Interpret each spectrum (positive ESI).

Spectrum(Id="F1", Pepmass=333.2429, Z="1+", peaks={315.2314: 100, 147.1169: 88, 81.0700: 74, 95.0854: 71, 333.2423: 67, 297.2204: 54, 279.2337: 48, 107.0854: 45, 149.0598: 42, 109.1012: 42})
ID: Ion formula C21H33O3+; adduct and structure open. RT = 233 s.
Assigned peaks: 81.0700: C6H9+; 95.0854: C7H11+; 107.0854: C8H11+; 109.1012: C8H13+; 147.1169: C11H15+; 149.0598: C9H9O2+; 279.2337: C18H31O2+; 297.2204: C21H29O+; 315.2314: C21H31O2+; 333.2423: C21H33O3+ precursor

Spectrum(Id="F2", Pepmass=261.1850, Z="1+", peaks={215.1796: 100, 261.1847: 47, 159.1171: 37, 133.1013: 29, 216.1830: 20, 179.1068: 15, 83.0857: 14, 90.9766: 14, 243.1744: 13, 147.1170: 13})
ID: Ion formula C17H25O2+; adduct and structure open. RT = 193 s.
Assigned peaks: 83.0857: C6H11+; 133.1013: C10H13+; 147.1170: C11H15+; 159.1171: C12H15+; 179.1068: C11H15O2+; 215.1796: C16H23+; 243.1744: C17H23O+; 261.1847: C17H25O2+ precursor

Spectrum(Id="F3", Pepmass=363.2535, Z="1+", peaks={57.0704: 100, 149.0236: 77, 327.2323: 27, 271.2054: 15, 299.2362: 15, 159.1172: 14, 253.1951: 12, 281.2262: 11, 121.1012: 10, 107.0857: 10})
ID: C22H35O4+; most likely C22H34O4 as [M+H]+. No structure assigned. RT = 200 s.
Assigned peaks: 57.0704: C4H9+; 107.0857: C8H11+; 121.1012: C9H13+; 149.0236: C8H5O3+; 159.1172: C12H15+; 253.1951: C19H25+; 271.2054: C19H27O+; 281.2262: C21H29+; 299.2362: C21H31O+; 327.2323: C22H31O2+
Structure candidates for C22H34O4 [M+H]+, most likely first: Diisoheptyl phthalate, CC(C)CCCCOC(=O)c1ccccc1C(=O)OCCCCC(C)C 4%; CCOC(=O)C1(C)CCCC2(C)C3CCC4(C)CC3(CCC12)CC(=O)O4 4%; Diheptyl phthalate, CCCCCCCOC(=O)c1ccccc1C(=O)OCCCCCCC 4%; other 88%

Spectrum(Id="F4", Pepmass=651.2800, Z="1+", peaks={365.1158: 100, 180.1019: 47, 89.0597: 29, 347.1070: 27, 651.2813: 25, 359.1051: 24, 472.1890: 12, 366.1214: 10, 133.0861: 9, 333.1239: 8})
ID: Unassigned. RT = 270 s

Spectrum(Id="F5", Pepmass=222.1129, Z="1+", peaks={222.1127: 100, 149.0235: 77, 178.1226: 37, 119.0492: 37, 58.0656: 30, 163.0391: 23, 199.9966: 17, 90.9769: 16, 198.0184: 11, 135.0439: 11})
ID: Ion formula C12H16NO3+; adduct and structure open. RT = 235 s.
Assigned peaks: 58.0656: C3H8N+; 119.0492: C8H7O+; 135.0439: C8H7O2+; 149.0235: C8H5O3+; 163.0391: C9H7O3+; 178.1226: C11H16NO+; 222.1127: C12H16NO3+ precursor

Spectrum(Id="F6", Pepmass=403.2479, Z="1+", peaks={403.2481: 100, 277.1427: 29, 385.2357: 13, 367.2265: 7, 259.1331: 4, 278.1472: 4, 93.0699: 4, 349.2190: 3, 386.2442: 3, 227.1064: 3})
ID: Best ion formula, uncertain: C24H35O5+. RT = 228 s.
Assigned peaks: 93.0699: C7H9+; 227.1064: C15H15O2+; 259.1331: C16H19O3+; 277.1427: C16H21O4+; 367.2265: C24H31O3+; 385.2357: C24H33O4+; 386.2442: C24H34O4+•; 403.2481: C24H35O5+ precursor

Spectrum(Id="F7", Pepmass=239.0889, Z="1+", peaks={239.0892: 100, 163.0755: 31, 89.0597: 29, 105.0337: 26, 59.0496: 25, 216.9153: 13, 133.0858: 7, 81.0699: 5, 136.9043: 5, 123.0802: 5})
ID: Ion formula C10H16NaO5+; adduct and structure open. This ion alone may not settle the call. RT = 228 s.
Assigned peaks: 59.0496: C3H7O+; 81.0699: C6H9+; 89.0597: C4H9O2+; 105.0337: C7H5O+; 123.0802: C8H11O+; 133.0858: C6H13O3+; 163.0755: C10H11O2+; 239.0892: C10H16NaO5+ precursor

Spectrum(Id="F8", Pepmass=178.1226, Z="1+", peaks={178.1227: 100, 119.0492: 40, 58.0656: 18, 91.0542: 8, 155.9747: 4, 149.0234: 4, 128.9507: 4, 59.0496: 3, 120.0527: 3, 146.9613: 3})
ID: Ion formula C11H16NO+; adduct and structure open. RT = 206 s.
Assigned peaks: 58.0656: C3H8N+; 59.0496: C3H7O+; 91.0542: C7H7+; 119.0492: C8H7O+; 178.1227: C11H16NO+ precursor
Structure candidates for C11H16NO [M]+, most likely first: (3-formylphenyl)methyl-trimethylazanium, C[N+](C)(C)Cc1cccc(C=O)c1 31%; (2-formylphenyl)methyl-trimethylazanium, C[N+](C)(C)Cc1ccccc1C=O 27%; trimethyl(phenacyl)azanium, C[N+](C)(C)CC(=O)c1ccccc1 16%; (4-formylphenyl)methyl-trimethylazanium, C[N+](C)(C)Cc1ccc(C=O)cc1 4%; other 22%

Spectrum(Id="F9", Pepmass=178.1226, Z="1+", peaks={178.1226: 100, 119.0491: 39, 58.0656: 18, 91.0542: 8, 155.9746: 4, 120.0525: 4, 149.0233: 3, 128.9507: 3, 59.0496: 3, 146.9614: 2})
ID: Ion formula C11H16NO+; adduct and structure open. RT = 217 s.
Assigned peaks: 58.0656: C3H8N+; 59.0496: C3H7O+; 91.0542: C7H7+; 119.0491: C8H7O+; 178.1226: C11H16NO+ precursor
Structure candidates for C11H16NO [M]+, most likely first: (3-formylphenyl)methyl-trimethylazanium, C[N+](C)(C)Cc1cccc(C=O)c1 30%; (2-formylphenyl)methyl-trimethylazanium, C[N+](C)(C)Cc1ccccc1C=O 27%; trimethyl(phenacyl)azanium, C[N+](C)(C)CC(=O)c1ccccc1 16%; (4-formylphenyl)methyl-trimethylazanium, C[N+](C)(C)Cc1ccc(C=O)cc1 4%; other 23%

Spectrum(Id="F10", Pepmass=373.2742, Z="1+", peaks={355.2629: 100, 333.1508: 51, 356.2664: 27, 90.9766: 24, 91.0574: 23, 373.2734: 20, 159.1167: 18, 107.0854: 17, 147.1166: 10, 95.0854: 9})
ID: Ion formula C24H37O3+; adduct and structure open. RT = 248 s.
Assigned peaks: 95.0854: C7H11+; 107.0854: C8H11+; 147.1166: C11H15+; 159.1167: C12H15+; 355.2629: C24H35O2+; 373.2734: C24H37O3+ precursor
Structure candidates, most likely first: Muricholic acid, CC(CCC(=O)O)C1CCC2C3C(O)C(O)C4CC(O)CCC4(C)C3CCC12C as [M+H-2H2O]+ 7%; 3a,7k-chenodeoxy-cholic-acid, CC(CCC(=O)O)C1CCC2C3C(=O)CC4CC(O)CCC4(C)C3CCC12C as [M+H-H2O]+ 4%; other 89%

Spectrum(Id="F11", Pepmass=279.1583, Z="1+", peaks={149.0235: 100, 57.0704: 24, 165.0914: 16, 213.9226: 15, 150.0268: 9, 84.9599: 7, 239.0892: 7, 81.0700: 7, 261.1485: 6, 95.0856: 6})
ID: C16H23O4+; most likely C16H22O4 as [M+H]+. No structure assigned. Likely class: Benzene and substituted derivatives. RT = 236 s.
Assigned peaks: 57.0704: C4H9+; 81.0700: C6H9+; 95.0856: C7H11+; 149.0235: C8H5O3+; 165.0914: C10H13O2+; 261.1485: C16H21O3+
Structure candidates for C16H22O4 [M+H]+, most likely first: Dibutyl phthalate, CCCCOC(=O)c1ccccc1C(=O)OCCCC 30%; Diisobutyl phthalate, CC(C)COC(=O)c1ccccc1C(=O)OCC(C)C 6%; other 64%

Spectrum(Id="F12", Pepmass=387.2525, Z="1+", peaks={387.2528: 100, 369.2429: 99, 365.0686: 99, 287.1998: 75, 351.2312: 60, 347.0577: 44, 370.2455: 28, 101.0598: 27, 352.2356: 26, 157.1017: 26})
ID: Ion formula C24H35O4+; adduct and structure open. RT = 230 s.
Assigned peaks: 101.0598: C5H9O2+; 157.1017: C12H13+; 287.1998: C19H27O2+; 351.2312: C24H31O2+; 369.2429: C24H33O3+; 387.2528: C24H35O4+ precursor

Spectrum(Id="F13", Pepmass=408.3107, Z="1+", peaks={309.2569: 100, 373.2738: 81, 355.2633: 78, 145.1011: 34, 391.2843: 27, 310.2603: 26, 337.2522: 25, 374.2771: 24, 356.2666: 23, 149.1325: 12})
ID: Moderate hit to 12-Ketolithocholic acid, CC(CCC(=O)O)C1CCC2C3CCC4CC(O)CCC4(C)C3CC(=O)C12C; C24H38O4 as [M+NH4]+. The formula is firmer than the structure. RT = 284 s.
Assigned peaks: 145.1011: C11H13+; 149.1325: C11H17+; 309.2569: C23H33+; 337.2522: C24H33O+; 355.2633: C24H35O2+; 373.2738: C24H37O3+; 391.2843: C24H39O4+

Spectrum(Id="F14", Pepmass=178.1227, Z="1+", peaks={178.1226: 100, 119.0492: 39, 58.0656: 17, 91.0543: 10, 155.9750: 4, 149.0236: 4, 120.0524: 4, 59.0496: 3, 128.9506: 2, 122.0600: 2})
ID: Ion formula C11H16NO+; adduct and structure open. RT = 248 s.
Assigned peaks: 58.0656: C3H8N+; 59.0496: C3H7O+; 91.0543: C7H7+; 119.0492: C8H7O+; 122.0600: C7H8NO+; 178.1226: C11H16NO+ precursor
Structure candidates for C11H16NO [M]+, most likely first: (3-formylphenyl)methyl-trimethylazanium, C[N+](C)(C)Cc1cccc(C=O)c1 15%; (2-formylphenyl)methyl-trimethylazanium, C[N+](C)(C)Cc1ccccc1C=O 15%; trimethyl(phenacyl)azanium, C[N+](C)(C)CC(=O)c1ccccc1 15%; (4-formylphenyl)methyl-trimethylazanium, C[N+](C)(C)Cc1ccc(C=O)cc1 4%; other 51%

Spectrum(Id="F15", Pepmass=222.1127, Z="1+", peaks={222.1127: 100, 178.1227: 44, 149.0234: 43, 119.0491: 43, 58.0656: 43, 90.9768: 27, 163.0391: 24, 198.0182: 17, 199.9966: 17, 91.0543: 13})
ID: Ion formula C12H16NO3+; adduct and structure open. RT = 256 s.
Assigned peaks: 58.0656: C3H8N+; 91.0543: C7H7+; 119.0491: C8H7O+; 149.0234: C8H5O3+; 163.0391: C9H7O3+; 178.1227: C11H16NO+; 222.1127: C12H16NO3+ precursor
Structure candidates for C12H16NO3 [M]+, most likely first: C[N+](C)(C)CC(=O)c1ccc(C(=O)O)cc1 (in silico) 9%; C[N+](C)(C)C(C(=O)O)C(=O)c1ccccc1 (in silico) 7%; other 84%

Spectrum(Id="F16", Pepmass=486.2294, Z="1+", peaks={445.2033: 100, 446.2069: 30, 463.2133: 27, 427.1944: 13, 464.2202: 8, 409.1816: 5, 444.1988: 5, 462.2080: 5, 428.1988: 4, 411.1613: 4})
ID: Unknown. RT = 277 s

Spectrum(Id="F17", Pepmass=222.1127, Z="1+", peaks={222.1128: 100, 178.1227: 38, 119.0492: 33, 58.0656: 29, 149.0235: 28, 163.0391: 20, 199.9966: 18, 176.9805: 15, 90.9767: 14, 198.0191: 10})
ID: Ion formula C12H16NO3+; adduct and structure open. RT = 180 s.
Assigned peaks: 58.0656: C3H8N+; 119.0492: C8H7O+; 149.0235: C8H5O3+; 163.0391: C9H7O3+; 178.1227: C11H16NO+; 222.1128: C12H16NO3+ precursor
Structure candidates for C12H16NO3 [M]+, most likely first: C[N+](C)(C)CC(=O)c1ccc(C(=O)O)cc1 (in silico) 9%; C[N+](C)(C)C(C(=O)O)C(=O)c1ccccc1 (in silico) 7%; other 84%

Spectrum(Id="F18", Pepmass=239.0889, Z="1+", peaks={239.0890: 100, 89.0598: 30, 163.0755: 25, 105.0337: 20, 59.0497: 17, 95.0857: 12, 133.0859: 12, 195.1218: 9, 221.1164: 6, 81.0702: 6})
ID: Ion formula C10H16NaO5+; adduct and structure open. This ion alone may not settle the call. RT = 260 s.
Assigned peaks: 59.0497: C3H7O+; 81.0702: C6H9+; 89.0598: C4H9O2+; 95.0857: C7H11+; 105.0337: C7H5O+; 133.0859: C6H13O3+; 163.0755: C10H11O2+; 239.0890: C10H16NaO5+ precursor

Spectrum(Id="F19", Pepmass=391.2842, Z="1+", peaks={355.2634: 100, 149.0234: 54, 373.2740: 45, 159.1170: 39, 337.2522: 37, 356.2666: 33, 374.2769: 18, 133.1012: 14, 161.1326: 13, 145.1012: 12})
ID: Ion formula C24H39O4+; adduct and structure open. Likely class: Steroids and steroid derivatives. RT = 278 s.
Assigned peaks: 133.1012: C10H13+; 145.1012: C11H13+; 149.0234: C8H5O3+; 159.1170: C12H15+; 161.1326: C12H17+; 337.2522: C24H33O+; 355.2634: C24H35O2+; 373.2740: C24H37O3+

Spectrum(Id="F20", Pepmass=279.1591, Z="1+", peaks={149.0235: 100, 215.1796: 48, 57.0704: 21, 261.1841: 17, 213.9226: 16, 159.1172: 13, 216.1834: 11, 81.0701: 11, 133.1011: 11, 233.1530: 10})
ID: C16H23O4+; most likely C16H22O4 as [M+H]+. No structure assigned. RT = 193 s.
Assigned peaks: 57.0704: C4H9+; 81.0701: C6H9+; 133.1011: C10H13+; 149.0235: C8H5O3+; 159.1172: C12H15+; 233.1530: C15H21O2+
Structure candidates for C16H22O4 [M+H]+, most likely first: Dibutyl phthalate, CCCCOC(=O)c1ccccc1C(=O)OCCCC 7%; Diisobutyl phthalate, CC(C)COC(=O)c1ccccc1C(=O)OCC(C)C 3%; other 90%

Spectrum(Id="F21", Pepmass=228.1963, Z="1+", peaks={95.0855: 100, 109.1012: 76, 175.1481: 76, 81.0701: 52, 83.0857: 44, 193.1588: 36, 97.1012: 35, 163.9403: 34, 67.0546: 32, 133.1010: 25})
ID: Ion formula C13H26NO2+; adduct and structure open. Likely class: Fatty Acyls. RT = 240 s.
Assigned peaks: 67.0546: C5H7+; 81.0701: C6H9+; 83.0857: C6H11+; 95.0855: C7H11+; 97.1012: C7H13+; 109.1012: C8H13+; 133.1010: C10H13+; 175.1481: C13H19+; 193.1588: C13H21O+

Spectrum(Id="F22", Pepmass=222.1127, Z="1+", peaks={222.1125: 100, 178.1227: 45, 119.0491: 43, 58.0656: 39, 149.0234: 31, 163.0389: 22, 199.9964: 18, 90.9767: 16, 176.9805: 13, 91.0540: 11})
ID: Ion formula C12H16NO3+; adduct and structure open. RT = 212 s.
Assigned peaks: 58.0656: C3H8N+; 91.0540: C7H7+; 119.0491: C8H7O+; 149.0234: C8H5O3+; 163.0389: C9H7O3+; 178.1227: C11H16NO+; 222.1125: C12H16NO3+ precursor
Structure candidates for C12H16NO3 [M]+, most likely first: C[N+](C)(C)CC(=O)c1ccc(C(=O)O)cc1 (in silico) 9%; C[N+](C)(C)C(C(=O)O)C(=O)c1ccccc1 (in silico) 7%; other 84%

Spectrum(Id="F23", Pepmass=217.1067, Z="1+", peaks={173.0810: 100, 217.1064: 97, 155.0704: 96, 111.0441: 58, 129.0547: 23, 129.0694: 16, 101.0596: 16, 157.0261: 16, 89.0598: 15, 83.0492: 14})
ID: Ion formula C10H17O5+; adduct and structure open. RT = 190 s.
Assigned peaks: 83.0492: C5H7O+; 89.0598: C4H9O2+; 101.0596: C5H9O2+; 111.0441: C6H7O2+; 129.0547: C6H9O3+; 155.0704: C8H11O3+; 173.0810: C8H13O4+; 217.1064: C10H17O5+ precursor

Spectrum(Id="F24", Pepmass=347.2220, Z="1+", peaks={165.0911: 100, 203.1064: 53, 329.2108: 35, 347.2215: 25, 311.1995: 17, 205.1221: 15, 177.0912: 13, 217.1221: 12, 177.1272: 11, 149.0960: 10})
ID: C21H31O4+; most likely C21H30O4 as [M+H]+. No structure assigned. RT = 288 s.
Assigned peaks: 149.0960: C10H13O+; 165.0911: C10H13O2+; 177.0912: C11H13O2+; 177.1272: C12H17O+; 203.1064: C13H15O2+; 205.1221: C13H17O2+; 217.1221: C14H17O2+; 311.1995: C21H27O2+; 329.2108: C21H29O3+; 347.2215: C21H31O4+ precursor
Structure candidates for C21H30O4 [M+H]+, most likely first: Cc1c(C)c2c(c(C)c1O)C=CC(C)(CCCC(C)CCC(=O)O)O2 (in silico) 13%; other 87%

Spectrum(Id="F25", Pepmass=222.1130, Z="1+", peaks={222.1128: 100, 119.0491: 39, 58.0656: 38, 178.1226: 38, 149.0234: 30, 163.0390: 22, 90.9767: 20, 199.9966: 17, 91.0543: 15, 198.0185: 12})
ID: Ion formula C12H16NO3+; adduct and structure open. RT = 190 s.
Assigned peaks: 58.0656: C3H8N+; 91.0543: C7H7+; 119.0491: C8H7O+; 149.0234: C8H5O3+; 163.0390: C9H7O3+; 178.1226: C11H16NO+; 222.1128: C12H16NO3+ precursor
Structure candidates for C12H16NO3 [M]+, most likely first: C[N+](C)(C)CC(=O)c1ccc(C(=O)O)cc1 (in silico) 9%; C[N+](C)(C)C(C(=O)O)C(=O)c1ccccc1 (in silico) 7%; other 84%

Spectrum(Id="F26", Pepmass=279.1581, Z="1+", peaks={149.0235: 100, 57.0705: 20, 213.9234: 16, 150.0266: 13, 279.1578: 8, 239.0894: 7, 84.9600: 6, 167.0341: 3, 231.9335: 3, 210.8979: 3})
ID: C16H23O4+; most likely C16H22O4 as [M+H]+. No structure assigned. RT = 182 s.
Assigned peaks: 57.0705: C4H9+; 149.0235: C8H5O3+; 279.1578: C16H23O4+ precursor
Structure candidates for C16H22O4 [M+H]+, most likely first: Dibutyl phthalate, CCCCOC(=O)c1ccccc1C(=O)OCCCC 30%; Diisobutyl phthalate, CC(C)COC(=O)c1ccccc1C(=O)OCC(C)C 6%; other 64%

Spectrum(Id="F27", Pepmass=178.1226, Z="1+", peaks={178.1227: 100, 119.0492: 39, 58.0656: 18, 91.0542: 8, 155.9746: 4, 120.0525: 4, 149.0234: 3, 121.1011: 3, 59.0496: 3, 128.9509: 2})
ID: Ion formula C11H16NO+; adduct and structure open. RT = 237 s.
Assigned peaks: 58.0656: C3H8N+; 59.0496: C3H7O+; 91.0542: C7H7+; 119.0492: C8H7O+; 121.1011: C9H13+; 178.1227: C11H16NO+ precursor
Structure candidates for C11H16NO [M]+, most likely first: (3-formylphenyl)methyl-trimethylazanium, C[N+](C)(C)Cc1cccc(C=O)c1 15%; (2-formylphenyl)methyl-trimethylazanium, C[N+](C)(C)Cc1ccccc1C=O 15%; trimethyl(phenacyl)azanium, C[N+](C)(C)CC(=O)c1ccccc1 15%; (4-formylphenyl)methyl-trimethylazanium, C[N+](C)(C)Cc1ccc(C=O)cc1 4%; other 51%

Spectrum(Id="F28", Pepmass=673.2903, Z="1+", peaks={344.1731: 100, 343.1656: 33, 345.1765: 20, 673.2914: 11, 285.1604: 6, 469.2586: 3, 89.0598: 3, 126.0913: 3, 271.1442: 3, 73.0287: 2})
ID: Not annotated. RT = 171 s

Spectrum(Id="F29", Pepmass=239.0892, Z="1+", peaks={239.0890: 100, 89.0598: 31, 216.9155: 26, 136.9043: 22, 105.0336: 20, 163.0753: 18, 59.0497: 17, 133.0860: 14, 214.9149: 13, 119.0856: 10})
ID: Ion formula C10H16NaO5+; adduct and structure open. This ion alone may not settle the call. RT = 175 s.
Assigned peaks: 59.0497: C3H7O+; 89.0598: C4H9O2+; 105.0336: C7H5O+; 119.0856: C9H11+; 133.0860: C6H13O3+; 163.0753: C10H11O2+; 239.0890: C10H16NaO5+ precursor

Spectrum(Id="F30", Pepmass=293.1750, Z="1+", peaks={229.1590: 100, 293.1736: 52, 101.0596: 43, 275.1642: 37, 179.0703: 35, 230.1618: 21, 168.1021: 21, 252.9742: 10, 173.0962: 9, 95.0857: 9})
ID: C17H25O4+; most likely C17H24O4 as [M+H]+. No structure assigned. RT = 191 s.
Assigned peaks: 95.0857: C7H11+; 101.0596: C5H9O2+; 173.0962: C12H13O+; 179.0703: C10H11O3+; 229.1590: C16H21O+; 275.1642: C17H23O3+; 293.1736: C17H25O4+ precursor
Structure candidates for C17H24O4 [M+H]+, most likely first: CC1(C(=O)O)CCCC2(C)C3CCC(=O)C=C3C(O)CC12 32%; CC1(C(=O)O)CCCC2(C)C3CCC(=O)C(O)=C3CCC12 7%; CC1CC2OC(=O)C3(C)CCCC(C)(C23)C12CCC(=O)O2 3%; CC1(C(=O)O)CCCC2(C)C1CCC1=CC(=O)CCC12O 3%; other 55%

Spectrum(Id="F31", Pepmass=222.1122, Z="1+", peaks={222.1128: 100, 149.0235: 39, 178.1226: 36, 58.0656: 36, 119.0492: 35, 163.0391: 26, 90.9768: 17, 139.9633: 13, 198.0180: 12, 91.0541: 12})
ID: Ion formula C12H16NO3+; adduct and structure open. RT = 278 s.
Assigned peaks: 58.0656: C3H8N+; 91.0541: C7H7+; 119.0492: C8H7O+; 149.0235: C8H5O3+; 163.0391: C9H7O3+; 178.1226: C11H16NO+; 222.1128: C12H16NO3+ precursor
Structure candidates for C12H16NO3 [M]+, most likely first: C[N+](C)(C)CC(=O)c1ccc(C(=O)O)cc1 (in silico) 9%; C[N+](C)(C)C(C(=O)O)C(=O)c1ccccc1 (in silico) 7%; other 84%

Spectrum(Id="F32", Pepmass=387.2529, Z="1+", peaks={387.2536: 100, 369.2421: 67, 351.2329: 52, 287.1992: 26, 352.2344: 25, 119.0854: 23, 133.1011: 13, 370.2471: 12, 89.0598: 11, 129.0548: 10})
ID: Ion formula C24H35O4+; adduct and structure open. RT = 246 s.
Assigned peaks: 119.0854: C9H11+; 129.0548: C6H9O3+; 133.1011: C10H13+; 287.1992: C19H27O2+; 351.2329: C24H31O2+; 369.2421: C24H33O3+; 387.2536: C24H35O4+ precursor

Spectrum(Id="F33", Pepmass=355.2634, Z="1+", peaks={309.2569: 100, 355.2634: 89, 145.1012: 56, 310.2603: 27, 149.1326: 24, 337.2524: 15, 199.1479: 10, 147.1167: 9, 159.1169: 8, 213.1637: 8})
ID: Ion formula C24H35O2+; adduct and structure open. RT = 285 s.
Assigned peaks: 145.1012: C11H13+; 147.1167: C11H15+; 149.1326: C11H17+; 159.1169: C12H15+; 199.1479: C15H19+; 213.1637: C16H21+; 309.2569: C23H33+; 337.2524: C24H33O+; 355.2634: C24H35O2+ precursor

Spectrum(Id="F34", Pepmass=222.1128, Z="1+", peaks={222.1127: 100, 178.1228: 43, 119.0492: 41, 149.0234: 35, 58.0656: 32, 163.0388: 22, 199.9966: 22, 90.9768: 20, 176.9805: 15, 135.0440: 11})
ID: Ion formula C12H16NO3+; adduct and structure open. RT = 201 s.
Assigned peaks: 58.0656: C3H8N+; 119.0492: C8H7O+; 135.0440: C8H7O2+; 149.0234: C8H5O3+; 163.0388: C9H7O3+; 178.1228: C11H16NO+; 222.1127: C12H16NO3+ precursor

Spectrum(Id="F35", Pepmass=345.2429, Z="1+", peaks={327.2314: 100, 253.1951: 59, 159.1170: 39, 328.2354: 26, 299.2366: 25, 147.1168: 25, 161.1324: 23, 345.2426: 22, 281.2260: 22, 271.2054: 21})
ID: Ion formula C22H33O3+; adduct and structure open. RT = 213 s.
Assigned peaks: 147.1168: C11H15+; 159.1170: C12H15+; 161.1324: C12H17+; 253.1951: C19H25+; 271.2054: C19H27O+; 281.2260: C21H29+; 299.2366: C21H31O+; 327.2314: C22H31O2+; 345.2426: C22H33O3+ precursor

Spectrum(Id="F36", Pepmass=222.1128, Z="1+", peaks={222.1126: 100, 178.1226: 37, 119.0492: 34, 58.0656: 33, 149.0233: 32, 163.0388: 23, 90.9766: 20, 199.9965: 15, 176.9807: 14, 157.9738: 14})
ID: Ion formula C12H16NO3+; adduct and structure open. RT = 245 s.
Assigned peaks: 58.0656: C3H8N+; 119.0492: C8H7O+; 149.0233: C8H5O3+; 163.0388: C9H7O3+; 178.1226: C11H16NO+; 222.1126: C12H16NO3+ precursor
Structure candidates for C12H16NO3 [M]+, most likely first: C[N+](C)(C)CC(=O)c1ccc(C(=O)O)cc1 (in silico) 9%; C[N+](C)(C)C(C(=O)O)C(=O)c1ccccc1 (in silico) 7%; other 84%

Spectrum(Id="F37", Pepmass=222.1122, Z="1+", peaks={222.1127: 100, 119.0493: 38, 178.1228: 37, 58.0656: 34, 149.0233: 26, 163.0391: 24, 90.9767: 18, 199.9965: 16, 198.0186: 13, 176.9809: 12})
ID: Ion formula C12H16NO3+; adduct and structure open. RT = 223 s.
Assigned peaks: 58.0656: C3H8N+; 119.0493: C8H7O+; 149.0233: C8H5O3+; 163.0391: C9H7O3+; 178.1228: C11H16NO+; 222.1127: C12H16NO3+ precursor
Structure candidates for C12H16NO3 [M]+, most likely first: C[N+](C)(C)CC(=O)c1ccc(C(=O)O)cc1 (in silico) 9%; C[N+](C)(C)C(C(=O)O)C(=O)c1ccccc1 (in silico) 7%; other 84%

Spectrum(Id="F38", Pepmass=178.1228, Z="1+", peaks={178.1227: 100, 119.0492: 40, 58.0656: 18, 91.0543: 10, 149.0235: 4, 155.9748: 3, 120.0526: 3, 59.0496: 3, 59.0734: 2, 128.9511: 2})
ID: Ion formula C11H16NO+; adduct and structure open. RT = 269 s.
Assigned peaks: 58.0656: C3H8N+; 59.0496: C3H7O+; 91.0543: C7H7+; 119.0492: C8H7O+; 178.1227: C11H16NO+ precursor
Structure candidates for C11H16NO [M]+, most likely first: (3-formylphenyl)methyl-trimethylazanium, C[N+](C)(C)Cc1cccc(C=O)c1 31%; (2-formylphenyl)methyl-trimethylazanium, C[N+](C)(C)Cc1ccccc1C=O 27%; trimethyl(phenacyl)azanium, C[N+](C)(C)CC(=O)c1ccccc1 16%; (4-formylphenyl)methyl-trimethylazanium, C[N+](C)(C)Cc1ccc(C=O)cc1 4%; other 22%

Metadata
Organism or sample type: Rattus norvegicus
MS platform: Q Exactive
Sample: material: feces
Project: ONR RatStudy
